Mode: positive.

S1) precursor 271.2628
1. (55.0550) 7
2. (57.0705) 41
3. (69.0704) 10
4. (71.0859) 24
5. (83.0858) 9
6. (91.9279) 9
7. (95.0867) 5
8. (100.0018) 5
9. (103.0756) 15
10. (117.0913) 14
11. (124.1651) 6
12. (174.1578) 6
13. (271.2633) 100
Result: Assigned ions: 71.0859 C5H11+, 57.0705 C4H9+. Likely formula C17H34O2 ([M+H]+, ion C17H35O2+). Likely class: Fatty Acyls. Estimated probability 0.96. Retention time: 9.2 min.

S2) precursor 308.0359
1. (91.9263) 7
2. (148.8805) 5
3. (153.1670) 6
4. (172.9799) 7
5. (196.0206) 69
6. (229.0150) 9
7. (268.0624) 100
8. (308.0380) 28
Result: No confident match or formula. Retention time: 11.8 min.

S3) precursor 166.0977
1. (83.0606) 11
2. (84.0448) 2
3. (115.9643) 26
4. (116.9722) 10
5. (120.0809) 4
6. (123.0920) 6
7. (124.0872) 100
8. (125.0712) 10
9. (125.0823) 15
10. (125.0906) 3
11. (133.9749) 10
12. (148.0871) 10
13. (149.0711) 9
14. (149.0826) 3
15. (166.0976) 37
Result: Assigned ions: 148.0871 C8H10N3+, 125.0712 C6H9N2O+, 124.0872 C6H10N3+, 83.0606 C4H7N2+. Likely formula C8H11N3O ([M+H]+, ion C8H12N3O+). Likely class: Organonitrogen compounds. Estimated probability 0.92. Retention time: 11.7 min.
Ranked candidates for C8H11N3O [M+H]+: N-(4,6-dimethylpyrimidin-2-yl)acetamide, CC(=O)Nc1nc(C)cc(C)n1: 5%; N-(2,5-dimethylpyrimidin-4-yl)acetamide, CC(=O)Nc1nc(C)ncc1C (in silico): 5%; none of these: 90%

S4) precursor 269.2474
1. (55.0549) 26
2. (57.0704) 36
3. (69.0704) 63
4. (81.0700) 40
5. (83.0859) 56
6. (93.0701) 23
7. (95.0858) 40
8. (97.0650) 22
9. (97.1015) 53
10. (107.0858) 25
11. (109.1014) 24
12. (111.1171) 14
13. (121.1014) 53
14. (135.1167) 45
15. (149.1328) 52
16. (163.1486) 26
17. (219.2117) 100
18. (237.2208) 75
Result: Assigned ions: 237.2208 C16H29O+, 219.2117 C16H27+, 83.0859 C6H11+, 69.0704 C5H9+. Ion formula C17H33O2+; adduct and structure open. Likely class: Fatty Acyls. Estimated probability 1.00. Retention time: 8.7 min.
Ranked candidates for C17H34O3 [M+H-H2O]+: methyl 7-hydroxyhexadecanoate, CCCCCCCCCC(O)CCCCCC(=O)OC: 7%; methyl 10-hydroxyhexadecanoate, CCCCCCC(O)CCCCCCCCC(=O)OC: 7%; methyl 8-hydroxyhexadecanoate, CCCCCCCCC(O)CCCCCCC(=O)OC: 6%; methyl 6-hydroxyhexadecanoate, CCCCCCCCCCC(O)CCCCC(=O)OC: 5%; methyl 9-hydroxyhexadecanoate, CCCCCCCC(O)CCCCCCCC(=O)OC: 3%; none of these: 72%

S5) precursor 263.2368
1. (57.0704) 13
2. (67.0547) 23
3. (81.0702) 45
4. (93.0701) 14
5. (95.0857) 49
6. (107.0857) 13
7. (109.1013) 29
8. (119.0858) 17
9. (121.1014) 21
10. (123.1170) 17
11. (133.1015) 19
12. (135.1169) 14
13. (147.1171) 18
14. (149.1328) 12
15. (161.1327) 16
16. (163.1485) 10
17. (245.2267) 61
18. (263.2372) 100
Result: Ion formula C18H31O+; adduct and structure open. Likely class: Fatty Acyls. Estimated probability 1.00. Retention time: 8.8 min.

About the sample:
Organism or sample type: Mus musculus
Mass spectrometer: Q Exactive
Study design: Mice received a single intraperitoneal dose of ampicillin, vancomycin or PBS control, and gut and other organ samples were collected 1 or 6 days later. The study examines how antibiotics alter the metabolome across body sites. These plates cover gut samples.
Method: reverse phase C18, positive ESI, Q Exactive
Material: ileum
Extract: methanol-water (1:1)
Dataset: ABX 3D Mouse Plates 1-16
